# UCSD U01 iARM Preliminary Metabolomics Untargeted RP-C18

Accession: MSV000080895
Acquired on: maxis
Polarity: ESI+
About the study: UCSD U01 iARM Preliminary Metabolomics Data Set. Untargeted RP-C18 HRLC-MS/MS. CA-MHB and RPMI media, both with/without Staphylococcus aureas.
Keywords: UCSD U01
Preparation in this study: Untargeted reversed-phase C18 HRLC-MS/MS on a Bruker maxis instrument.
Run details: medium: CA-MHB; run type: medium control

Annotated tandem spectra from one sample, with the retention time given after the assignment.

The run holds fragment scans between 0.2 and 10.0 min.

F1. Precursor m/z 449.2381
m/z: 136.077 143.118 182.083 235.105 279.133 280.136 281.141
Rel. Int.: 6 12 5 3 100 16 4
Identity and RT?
C22H33N4O6+; most likely C22H32N4O6 as [M+H]+. No structure assigned. Class: Polypeptides. (p = 0.95). tR 3.39 min.
Fragment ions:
  136.077: C8H10NO+
  143.118: C7H15N2O+
  182.083: C9H12NO3+
Structure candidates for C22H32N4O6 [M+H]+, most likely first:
  CCC(C)C(NC(=O)CN)C(=O)N1CCCC1C(=O)NC(Cc1ccc(O)cc1)C(=O)O (in silico) 0.17
  CC(N)C(=O)NC(C(=O)N1CCCC1C(=O)NC(Cc1ccc(O)cc1)C(=O)O)C(C)C (in silico) 0.03
  CC(C)CC(NC(=O)CN)C(=O)N1CCCC1C(=O)NC(Cc1ccc(O)cc1)C(=O)O (in silico) 0.03
  something else 0.77

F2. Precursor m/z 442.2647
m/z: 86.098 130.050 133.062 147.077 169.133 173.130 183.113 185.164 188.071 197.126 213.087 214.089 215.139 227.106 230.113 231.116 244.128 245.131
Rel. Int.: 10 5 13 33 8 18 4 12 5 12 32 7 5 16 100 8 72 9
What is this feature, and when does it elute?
C20H36N5O6+; most likely C20H35N5O6 as [M+H]+. No structure assigned. (p = 0.92). tR 0.88 min.
Fragment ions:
  86.098: C5H12N+
  130.050: C5H8NO3+
  133.062: C4H9N2O3+
  147.077: C5H11N2O3+
  173.130: C8H17N2O2+
  183.113: C9H15N2O2+
  188.071: C11H10NO2+
  197.126: C5H17N4O4+
  213.087: C9H13N2O4+
  215.139: C10H19N2O3+
  230.113: C9H16N3O4+
Structure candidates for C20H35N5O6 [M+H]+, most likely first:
  CCC(C)C(N)C(=O)NC(C(=O)N1CCCC1C(=O)NC(CC(N)=O)C(=O)O)C(C)C (in silico) 0.08
  CC(C)CC(N)C(=O)NC(C(=O)N1CCCC1C(=O)NC(CC(N)=O)C(=O)O)C(C)C (in silico) 0.04
  something else 0.88

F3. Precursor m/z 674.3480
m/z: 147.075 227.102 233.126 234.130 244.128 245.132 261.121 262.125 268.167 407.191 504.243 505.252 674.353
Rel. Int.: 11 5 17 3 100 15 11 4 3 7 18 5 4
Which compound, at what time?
C32H48N7O9+; most likely C32H47N7O9 as [M+H]+. No structure assigned. (p = 0.94). tR 3.34 min.
Fragment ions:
  233.126: C8H17N4O4+
  261.121: C9H17N4O5+
  505.252: C26H37N2O8+
  674.353: C32H48N7O9+ precursor
Structure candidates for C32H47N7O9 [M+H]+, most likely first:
  CC(N)C(=O)NC(C(=O)N1CCCC1C(=O)NC(Cc1ccc(O)cc1)C(=O)N1CCCC1C(=O)NC(CCC(N)=O)C(=O)O)C(C)C 0.51
  something else 0.49

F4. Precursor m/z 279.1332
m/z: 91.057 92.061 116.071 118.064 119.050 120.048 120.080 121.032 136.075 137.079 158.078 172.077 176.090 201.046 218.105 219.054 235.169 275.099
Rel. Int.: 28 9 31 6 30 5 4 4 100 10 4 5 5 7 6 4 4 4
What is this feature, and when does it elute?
[M+H]+ of C14H18N2O4: tyrosyl-proline, NC(Cc1ccc(O)cc1)C(=O)N1CCCC1C(=O)O, or an isomer much like it. Class: Carboxylic acids and derivatives. (p = 0.90). tR 0.79 min.
Fragment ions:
  116.071: C5H10NO2+
  118.064: C8H8N+
  119.050: C8H7O+
  120.080: C8H10N+
  136.075: C8H10NO+
  172.077: C11H10NO+
Structure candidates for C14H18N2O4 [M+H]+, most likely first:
  tyrosyl-proline, NC(Cc1ccc(O)cc1)C(=O)N1CCCC1C(=O)O 0.90
  something else 0.10

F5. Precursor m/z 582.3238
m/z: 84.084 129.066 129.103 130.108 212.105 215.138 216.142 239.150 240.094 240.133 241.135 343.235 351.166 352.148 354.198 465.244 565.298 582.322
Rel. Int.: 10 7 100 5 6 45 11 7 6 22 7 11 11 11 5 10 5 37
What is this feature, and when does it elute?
C26H44N7O8+; most likely C26H43N7O8 as [M+H]+. No structure assigned. Class: Polypeptides. (p = 0.95). tR 0.83 min.
Fragment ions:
  129.066: C5H9N2O2+
  129.103: C6H13N2O+
  240.094: C5H14N5O6+
  354.198: C12H28N5O7+
  465.244: C21H33N6O6+
  565.298: C26H41N6O8+ (loss of NH3)
  582.322: C26H44N7O8+ precursor

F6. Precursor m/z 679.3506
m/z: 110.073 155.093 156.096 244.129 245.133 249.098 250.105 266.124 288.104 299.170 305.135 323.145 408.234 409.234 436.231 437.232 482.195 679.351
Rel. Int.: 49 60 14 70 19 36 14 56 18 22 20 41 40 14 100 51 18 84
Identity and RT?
C29H47N10O9+; most likely C29H46N10O9 as [M+H]+. No structure assigned. Class: Polypeptides. (p = 0.94). tR 1.13 min.
Fragment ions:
  110.073: C5H8N3+
  155.093: C6H11N4O+
  679.351: C29H47N10O9+ precursor
Structure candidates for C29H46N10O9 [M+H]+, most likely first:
  CC(C)CC(NC(=O)CNC(=O)C(CCC(N)=O)NC(=O)C(N)Cc1cnc[nH]1)C(=O)N1CCCC1C(=O)NC(CCC(N)=O)C(=O)O 0.46
  CCC(C)C(NC(=O)CNC(=O)C(CCC(N)=O)NC(=O)C(N)Cc1cnc[nH]1)C(=O)N1CCCC1C(=O)NC(CCC(N)=O)C(=O)O (in silico) 0.05
  something else 0.49

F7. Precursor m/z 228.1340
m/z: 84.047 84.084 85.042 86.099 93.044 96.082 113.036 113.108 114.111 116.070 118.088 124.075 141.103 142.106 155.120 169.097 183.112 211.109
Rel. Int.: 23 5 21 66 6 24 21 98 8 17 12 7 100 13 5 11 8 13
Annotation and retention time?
C10H18N3O3+; most likely C10H17N3O3 as [M+H]+. No structure assigned. Class: Carboxylic acids and derivatives. (p = 0.96). tR 0.78 min.
Fragment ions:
  86.099: C5H12N+
  93.044: C5H5N2+
  96.082: C6H10N+
  113.036: C4H5N2O2+
  113.108: C6H13N2+
  116.070: C5H10NO2+
  118.088: C5H12NO2+
  124.075: C7H10NO+
  141.103: C7H13N2O+ (loss of C3H5NO2)
  155.120: C8H15N2O+ (loss of C2H3NO2)
  169.097: C8H13N2O2+ (loss of C2H5NO)
  183.112: C9H15N2O2+ (loss of CH3NO)
  211.109: C10H15N2O3+ (loss of NH3)
Structure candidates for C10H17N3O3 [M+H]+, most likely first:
  CC(C)CC1NC(=O)C(CC(N)=O)NC1=O 0.14
  Cordycedipeptide A, CCC(C)C1NC(=O)C(CC(N)=O)NC1=O 0.13
  something else 0.73

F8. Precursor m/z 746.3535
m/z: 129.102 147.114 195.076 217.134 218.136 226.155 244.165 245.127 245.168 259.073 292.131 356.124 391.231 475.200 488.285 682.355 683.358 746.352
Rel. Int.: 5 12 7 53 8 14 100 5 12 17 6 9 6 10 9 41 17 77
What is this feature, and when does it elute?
C35H52N7O9S+; most likely C35H51N7O9S as [M+H]+. No structure assigned. Class: Polypeptides. (p = 0.96). tR 3.79 min.
Fragment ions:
  129.102: C6H13N2O+
  147.114: C6H15N2O2+
  217.134: C13H17N2O+
  226.155: C11H20N3O2+
  244.165: C11H22N3O3+
  746.352: C35H52N7O9S+ precursor
Structure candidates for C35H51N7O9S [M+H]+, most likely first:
  CS(=O)CCC(NC(=O)C1CCC(=O)N1)C(=O)N1CCCC1C(=O)NC(Cc1ccccc1)C(=O)N1CCCC1C(=O)NC(CCCCN)C(=O)O (in silico) 0.20
  something else 0.80

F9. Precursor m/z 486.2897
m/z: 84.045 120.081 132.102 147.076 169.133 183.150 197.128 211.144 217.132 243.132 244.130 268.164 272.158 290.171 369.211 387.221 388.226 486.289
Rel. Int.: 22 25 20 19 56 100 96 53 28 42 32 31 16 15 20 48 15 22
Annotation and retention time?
C22H40N5O7+; most likely C22H39N5O7 as [M+H]+. No structure assigned. Class: Polypeptides. (p = 0.93). tR 3.23 min.
Fragment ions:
  84.045: C4H6NO+
  120.081: C8H10N+
  132.102: C6H14NO2+
  147.076: C5H11N2O3+
  183.150: C10H19N2O+
  197.128: C10H17N2O2+
  211.144: C11H19N2O2+
  243.132: C6H19N4O6+
  244.130: C10H18N3O4+
  272.158: C7H22N5O6+
  290.171: C12H24N3O5+
  369.211: C17H29N4O5+
  387.221: C17H31N4O6+ (loss of C5H9NO)
  486.289: C22H40N5O7+ precursor

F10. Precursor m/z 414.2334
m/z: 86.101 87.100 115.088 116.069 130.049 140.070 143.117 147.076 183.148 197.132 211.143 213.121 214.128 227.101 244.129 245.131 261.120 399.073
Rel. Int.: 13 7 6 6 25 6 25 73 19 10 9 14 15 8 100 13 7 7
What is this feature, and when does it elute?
C18H32N5O6+; most likely C18H31N5O6 as [M+H]+. No structure assigned. Class: Polypeptides. (p = 0.96). tR 1.30 min.
Fragment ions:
  115.088: C5H11N2O+
  147.076: C5H11N2O3+
  197.132: C15H17+
  213.121: C5H17N4O5+
  227.101: C5H15N4O6+
  244.129: C10H18N3O4+
  261.120: C9H17N4O5+
Structure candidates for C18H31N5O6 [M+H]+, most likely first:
  CCC(C)C(NC(=O)CN)C(=O)N1CCCC1C(=O)NC(CCC(N)=O)C(=O)O (in silico) 0.11
  CC(C)CC(NC(=O)CN)C(=O)N1CCCC1C(=O)NC(CCC(N)=O)C(=O)O (in silico) 0.10
  something else 0.79

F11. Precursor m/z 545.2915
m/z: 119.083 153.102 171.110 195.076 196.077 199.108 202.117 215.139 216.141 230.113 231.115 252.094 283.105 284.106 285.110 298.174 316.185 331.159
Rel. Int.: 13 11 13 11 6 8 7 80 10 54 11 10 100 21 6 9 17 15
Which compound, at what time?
C23H41N6O9+; most likely C23H40N6O9 as [M+H]+. No structure assigned. Class: Carboxylic acids and derivatives. (p = 0.93). tR 1.25 min.
Fragment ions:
  119.083: C4H11N2O2+
  153.102: C8H13N2O+
  196.077: C13H10NO+
  199.108: C9H15N2O3+
  215.139: C10H19N2O3+
  230.113: C9H16N3O4+
  252.094: C6H14N5O6+
Structure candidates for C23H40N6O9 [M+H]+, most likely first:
  CC(C)C(NC(=O)C1CCCN1C(=O)C(NC(=O)C(CCC(N)=O)NC(=O)C(N)C(C)O)C(C)O)C(=O)O (in silico) 0.18
  something else 0.82

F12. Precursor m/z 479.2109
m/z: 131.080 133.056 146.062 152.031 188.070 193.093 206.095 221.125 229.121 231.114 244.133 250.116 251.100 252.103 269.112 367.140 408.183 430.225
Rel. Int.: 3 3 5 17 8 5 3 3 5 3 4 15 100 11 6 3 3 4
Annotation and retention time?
Composition C20H32N4NaO8+; not identified further. Class: Carboxylic acids and derivatives. Another ion of the same compound would help confirm this. (p = 0.98). tR 1.08 min.
Fragment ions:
  146.062: C9H8NO+
  250.116: C10H17N3NaO3+

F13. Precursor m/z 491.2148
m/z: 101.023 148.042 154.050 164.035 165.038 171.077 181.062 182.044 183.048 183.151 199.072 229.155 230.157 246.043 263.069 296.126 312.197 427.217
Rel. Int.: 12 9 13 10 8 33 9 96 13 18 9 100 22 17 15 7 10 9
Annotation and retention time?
C20H35N4O8S+; most likely C20H34N4O8S as [M+H]+. No structure assigned. Class: Polypeptides. (p = 0.96). tR 1.56 min.
Fragment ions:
  101.023: C4H5O3+
  148.042: C5H10NO2S+
  154.050: C7H8NO3+
  164.035: C8H6NO3+
  171.077: C7H11N2O3+
  181.062: C8H9N2O3+
  182.044: C8H8NO4+
  183.151: C10H19N2O+
  199.072: C8H11N2O4+
  229.155: C11H21N2O3+

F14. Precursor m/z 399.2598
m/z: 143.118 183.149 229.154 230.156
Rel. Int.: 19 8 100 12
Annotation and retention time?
C19H35N4O5+; most likely C19H34N4O5 as [M+H]+. No structure assigned. (p = 0.99). tR 3.85 min.
Fragment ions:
  143.118: C7H15N2O+
  183.149: C10H19N2O+
  229.154: C11H21N2O3+
Structure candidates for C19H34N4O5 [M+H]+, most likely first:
  CCC(C)C(NC(=O)C1CCCN1C(=O)C(NC(=O)C(C)N)C(C)C)C(=O)O 0.18
  something else 0.82

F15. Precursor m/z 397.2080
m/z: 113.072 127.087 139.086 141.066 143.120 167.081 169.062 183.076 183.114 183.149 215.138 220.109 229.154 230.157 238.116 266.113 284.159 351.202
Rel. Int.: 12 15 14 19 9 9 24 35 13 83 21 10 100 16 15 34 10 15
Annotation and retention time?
C18H29N4O6+; most likely C18H28N4O6 as [M+H]+. No structure assigned. Class: Polypeptides. (p = 0.93). tR 3.75 min.
Fragment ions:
  113.072: C5H9N2O+
  127.087: C6H11N2O+
  139.086: C7H11N2O+
  141.066: C6H9N2O2+
  167.081: C8H11N2O2+
  169.062: C7H9N2O3+
  183.076: C8H11N2O3+
  183.114: C9H15N2O2+
  183.149: C10H19N2O+
  215.138: C10H19N2O3+
  220.109: C11H14N3O2+
  229.154: C11H21N2O3+
  266.113: C12H16N3O4+
  284.159: C13H22N3O4+
  351.202: C17H27N4O4+ (loss of CH2O2)
Structure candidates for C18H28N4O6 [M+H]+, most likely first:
  CCC(C)C(NC(=O)C1CCCN1C(=O)CNC(=O)C1CCC(=O)N1)C(=O)O (in silico) 0.12
  CC(C)CC(NC(=O)C1CCCN1C(=O)CNC(=O)C1CCC(=O)N1)C(=O)O (in silico) 0.06
  something else 0.82

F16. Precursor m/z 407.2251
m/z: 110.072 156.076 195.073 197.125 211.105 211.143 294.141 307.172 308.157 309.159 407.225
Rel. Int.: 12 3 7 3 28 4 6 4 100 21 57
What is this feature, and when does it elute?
C18H32N4NaO5+; most likely C18H32N4O5 as [M+Na]+. No structure assigned. Class: Polypeptides. (p = 0.97). tR 3.54 min.
Fragment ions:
  110.072: C5H8N3+
  294.141: C12H21N3NaO4+
  307.172: C13H24N4NaO3+
  308.157: C13H23N3NaO4+ (loss of C5H9NO)
  407.225: C18H32N4NaO5+ precursor
Structure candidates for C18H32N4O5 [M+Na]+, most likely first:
  CCC(C)C(N)C(=O)NCC(=O)N1CCCC1C(=O)NC(C(=O)O)C(C)C (in silico) 0.09
  CC(C)CC(N)C(=O)NCC(=O)N1CCCC1C(=O)NC(C(=O)O)C(C)C (in silico) 0.07
  something else 0.84

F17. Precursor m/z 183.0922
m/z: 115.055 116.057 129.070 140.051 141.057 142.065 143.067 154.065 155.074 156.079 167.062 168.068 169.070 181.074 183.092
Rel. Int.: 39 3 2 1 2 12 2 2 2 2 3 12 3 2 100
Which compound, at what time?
Harman, Cc1nccc2c1[nH]c1ccccc12; C12H10N2, [M+H]+. No standard was run. Class: Harmala alkaloids. (p = 0.91). tR 3.83 min.
Fragment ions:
  115.055: C9H7+ (loss of C3H4N2)
  129.070: C10H9+ (loss of C2H2N2)
  142.065: C10H8N+ (loss of C2H3N)
  154.065: C11H8N+ (loss of CH3N)
  167.062: C11H7N2+ (loss of CH4)
  183.092: C12H11N2+ precursor
Structure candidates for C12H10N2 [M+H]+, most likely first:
  Harman, Cc1nccc2c1[nH]c1ccccc12 0.91
  something else 0.09

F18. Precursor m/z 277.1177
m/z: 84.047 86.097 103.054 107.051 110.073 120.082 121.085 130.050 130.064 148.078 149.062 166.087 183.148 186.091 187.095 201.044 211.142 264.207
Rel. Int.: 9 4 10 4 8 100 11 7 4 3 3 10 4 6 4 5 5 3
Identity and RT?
Tentative composition C14H17N2O4+. Class: Carboxylic acids and derivatives. (p = 0.87). tR 3.84 min.
Fragment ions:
  86.097: C5H12N+
  103.054: C8H7+
  120.082: C8H10N+
  130.050: C5H8NO3+
  130.064: C9H8N+
  166.087: C9H12NO2+
  186.091: C12H12NO+ (loss of C2H5NO3)
Structure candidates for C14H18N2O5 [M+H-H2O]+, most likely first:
  Glutamylphenylalanine, NC(CCC(=O)NC(Cc1ccccc1)C(=O)O)C(=O)O 0.25
  something else 0.75

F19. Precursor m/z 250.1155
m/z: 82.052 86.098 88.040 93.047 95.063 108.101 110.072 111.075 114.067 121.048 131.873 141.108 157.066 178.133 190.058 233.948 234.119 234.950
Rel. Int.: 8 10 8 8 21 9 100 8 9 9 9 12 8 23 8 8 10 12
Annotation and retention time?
C10H17N3NaO3+; most likely C10H17N3O3 as [M+Na]+. No structure assigned. Class: Carboxylic acids and derivatives. Another ion of the same compound would help confirm this. (p = 0.91). tR 0.78 min.
Fragment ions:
  86.098: C5H12N+
  88.040: C3H6NO2+
  110.072: C5H8N3+
  114.067: C4H8N3O+
  190.058: C7H9N3NaO2+ (loss of C3H8O)

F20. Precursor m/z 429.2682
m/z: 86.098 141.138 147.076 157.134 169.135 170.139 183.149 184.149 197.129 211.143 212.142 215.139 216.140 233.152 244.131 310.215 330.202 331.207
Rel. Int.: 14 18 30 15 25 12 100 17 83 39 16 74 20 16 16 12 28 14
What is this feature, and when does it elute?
Composition C20H37N4O6+; not identified further. Class: Polypeptides. (p = 1.00). tR 2.66 min.
Fragment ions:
  86.098: C5H12N+
  141.138: C8H17N2+
  147.076: C5H11N2O3+
  157.134: C8H17N2O+
  169.135: C9H17N2O+
  183.149: C10H19N2O+
  197.129: C10H17N2O2+
  211.143: C11H19N2O2+
  215.139: C10H19N2O3+
  244.131: C10H18N3O4+
  310.215: C16H28N3O3+
  330.202: C15H28N3O5+ (loss of C5H9NO)

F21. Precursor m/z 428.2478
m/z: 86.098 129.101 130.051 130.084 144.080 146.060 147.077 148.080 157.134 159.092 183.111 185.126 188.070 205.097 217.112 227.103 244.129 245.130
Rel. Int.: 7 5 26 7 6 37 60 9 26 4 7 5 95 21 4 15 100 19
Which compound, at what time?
C19H34N5O6+; most likely C19H33N5O6 as [M+H]+. No structure assigned. Class: Polypeptides. (p = 0.93). tR 0.84 min.
Fragment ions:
  86.098: C5H12N+
  130.051: C5H8NO3+
  144.080: C10H10N+
  146.060: C9H8NO+
  147.077: C5H11N2O3+
  157.134: C8H17N2O+
  159.092: C10H11N2+
  183.111: C4H15N4O4+
  188.070: C11H10NO2+
  205.097: C11H13N2O2+
  227.103: C10H15N2O4+
  244.129: C10H18N3O4+
Structure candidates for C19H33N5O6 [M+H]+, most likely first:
  CC(C)CC(NC(=O)C(C)N)C(=O)N1CCCC1C(=O)NC(CCC(N)=O)C(=O)O (in silico) 0.13
  CCC(C)C(NC(=O)C(C)N)C(=O)N1CCCC1C(=O)NC(CCC(N)=O)C(=O)O (in silico) 0.08
  something else 0.79

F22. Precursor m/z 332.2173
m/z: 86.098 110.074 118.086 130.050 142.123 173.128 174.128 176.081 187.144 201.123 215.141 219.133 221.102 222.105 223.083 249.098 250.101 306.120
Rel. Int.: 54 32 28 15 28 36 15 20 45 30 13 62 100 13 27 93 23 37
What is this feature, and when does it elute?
C15H30N3O5+; most likely C15H29N3O5 as [M+H]+. No structure assigned. (p = 0.97). tR 3.30 min.
Fragment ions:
  86.098: C5H12N+
  118.086: C5H12NO2+
  130.050: C5H8NO3+
  142.123: C8H16NO+
  173.128: C8H17N2O2+
  174.128: C12H16N+
  187.144: C9H19N2O2+
  201.123: C9H17N2O3+
  215.141: C10H19N2O3+
  219.133: C9H19N2O4+

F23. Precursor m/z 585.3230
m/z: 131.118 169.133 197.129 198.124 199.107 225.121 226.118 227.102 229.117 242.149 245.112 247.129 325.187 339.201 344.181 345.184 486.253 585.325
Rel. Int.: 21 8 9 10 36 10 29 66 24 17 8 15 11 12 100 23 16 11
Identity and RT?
C26H45N6O9+; most likely C26H44N6O9 as [M+H]+. No structure assigned. (p = 0.99). tR 3.78 min.
Fragment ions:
  131.118: C6H15N2O+
  197.129: C10H17N2O2+
  198.124: C9H16N3O2+
  199.107: C9H15N2O3+
  225.121: C6H17N4O5+
  486.253: C21H36N5O8+ (loss of C5H9NO)
  585.325: C26H45N6O9+ precursor

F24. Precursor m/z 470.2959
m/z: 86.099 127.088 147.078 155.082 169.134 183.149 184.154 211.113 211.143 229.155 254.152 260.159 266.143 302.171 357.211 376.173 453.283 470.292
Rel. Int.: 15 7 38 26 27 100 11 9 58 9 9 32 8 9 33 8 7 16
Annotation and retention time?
C22H40N5O6+; most likely C22H39N5O6 as [M+H]+. No structure assigned. Class: Polypeptides. (p = 0.95). tR 3.31 min.
Fragment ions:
  127.088: C6H11N2O+
  147.078: C5H11N2O3+
  155.082: C7H11N2O2+
  169.134: C9H17N2O+
  183.149: C10H19N2O+
  211.113: C15H15O+
  229.155: C11H21N2O3+
  254.152: C12H20N3O3+
  260.159: C11H22N3O4+
  302.171: C13H24N3O5+
  357.211: C16H29N4O5+

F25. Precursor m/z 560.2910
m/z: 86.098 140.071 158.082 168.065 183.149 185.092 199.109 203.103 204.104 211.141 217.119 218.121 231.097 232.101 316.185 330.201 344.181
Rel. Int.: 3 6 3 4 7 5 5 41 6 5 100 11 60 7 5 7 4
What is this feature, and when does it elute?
C24H42N5O10+; most likely C24H41N5O10 as [M+H]+. No structure assigned. Class: Polypeptides. (p = 0.98). tR 3.52 min.
Fragment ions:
  140.071: C7H10NO2+
  185.092: C8H13N2O3+
  199.109: C9H15N2O3+
  203.103: C8H15N2O4+
  211.141: C6H19N4O4+
  217.119: C9H17N2O4+
Structure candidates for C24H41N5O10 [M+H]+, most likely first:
  CCC(C)C(NC(=O)C(CCC(=O)O)NC(=O)C(N)C(C)O)C(=O)N1CCCC1C(=O)NC(C(=O)O)C(C)O (in silico) 0.12
  CC(C)CC(NC(=O)C(CCC(=O)O)NC(=O)C(N)C(C)O)C(=O)N1CCCC1C(=O)NC(C(=O)O)C(C)O (in silico) 0.07
  something else 0.81

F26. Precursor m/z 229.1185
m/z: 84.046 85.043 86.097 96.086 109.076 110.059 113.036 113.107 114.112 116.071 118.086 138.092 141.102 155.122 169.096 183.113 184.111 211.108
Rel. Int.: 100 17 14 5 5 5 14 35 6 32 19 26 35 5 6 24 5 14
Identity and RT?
Composition C10H17N2O4+; not identified further. Class: Carboxylic acids and derivatives. (p = 1.00). tR 1.06 min.
Fragment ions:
  84.046: C4H6NO+
  86.097: C5H12N+
  109.076: C6H9N2+
  110.059: C6H8NO+
  113.036: C4H5N2O2+
  113.107: C6H13N2+
  116.071: C5H10NO2+
  118.086: C5H12NO2+
  138.092: C8H12NO+ (loss of C2H5NO3)
  141.102: C7H13N2O+ (loss of C3H4O3)
  169.096: C8H13N2O2+ (loss of C2H4O2)
  183.113: C9H15N2O2+ (loss of CH2O2)
  211.108: C10H15N2O3+ (loss of H2O)
Structure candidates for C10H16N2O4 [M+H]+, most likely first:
  3-(3,6-dioxo-5-propan-2-ylpiperazin-2-yl)propanoic acid, CC(C)C1NC(=O)C(CCC(=O)O)NC1=O 0.19
  Pyroglutamylvaline, CC(C)C(NC(=O)C1CCC(=O)N1)C(=O)O 0.13
  something else 0.68

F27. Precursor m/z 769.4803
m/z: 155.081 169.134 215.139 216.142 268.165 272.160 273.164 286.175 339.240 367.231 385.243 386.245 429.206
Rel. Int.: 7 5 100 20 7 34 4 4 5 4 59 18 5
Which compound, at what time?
Composition C36H65N8O10+; not identified further. Class: Polypeptides. (p = 0.99). tR 3.58 min.
Fragment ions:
  169.134: C9H17N2O+

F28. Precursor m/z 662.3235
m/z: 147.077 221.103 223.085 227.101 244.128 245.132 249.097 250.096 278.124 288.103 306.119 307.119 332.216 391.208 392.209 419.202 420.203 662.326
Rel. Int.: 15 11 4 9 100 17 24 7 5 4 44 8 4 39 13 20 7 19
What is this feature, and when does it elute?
C29H44N9O9+; most likely C29H43N9O9 as [M+H]+. No structure assigned. Class: Polypeptides. (p = 0.97). tR 3.33 min.
Fragment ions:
  147.077: C5H11N2O3+
  662.326: C29H44N9O9+ precursor
Structure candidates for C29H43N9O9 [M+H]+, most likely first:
  CC(C)CC(NC(=O)CNC(=O)C(Cc1cnc[nH]1)NC(=O)C1CCC(=O)N1)C(=O)N1CCCC1C(=O)NC(CCC(N)=O)C(=O)O (in silico) 0.12
  CCC(C)C(NC(=O)CNC(=O)C(Cc1cnc[nH]1)NC(=O)C1CCC(=O)N1)C(=O)N1CCCC1C(=O)NC(CCC(N)=O)C(=O)O (in silico) 0.09
  something else 0.79

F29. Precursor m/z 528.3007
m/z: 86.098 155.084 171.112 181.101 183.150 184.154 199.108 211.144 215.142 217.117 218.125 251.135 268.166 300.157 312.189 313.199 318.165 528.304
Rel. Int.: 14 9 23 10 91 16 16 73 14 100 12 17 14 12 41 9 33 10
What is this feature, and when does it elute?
C24H42N5O8+; most likely C24H41N5O8 as [M+H]+. No structure assigned. Class: Polypeptides. (p = 0.95). tR 1.98 min.
Fragment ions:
  86.098: C5H12N+
  155.084: C7H11N2O2+
  181.101: C14H13+
  183.150: C10H19N2O+
  199.108: C9H15N2O3+
  211.144: C11H19N2O2+
  218.125: C7H16N5O3+
  251.135: C8H19N4O5+
  268.166: C13H22N3O3+
  300.157: C13H22N3O5+
  528.304: C24H42N5O8+ precursor
Structure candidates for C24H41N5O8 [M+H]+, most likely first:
  CC(C)CC(NC(=O)C1CCCN1)C(=O)NC(C(=O)N1CCCC1C(=O)NC(C(=O)O)C(C)O)C(C)O (in silico) 0.13
  CCC(C)C(NC(=O)C1CCCN1)C(=O)NC(C(=O)N1CCCC1C(=O)NC(C(=O)O)C(C)O)C(C)O (in silico) 0.05
  something else 0.82
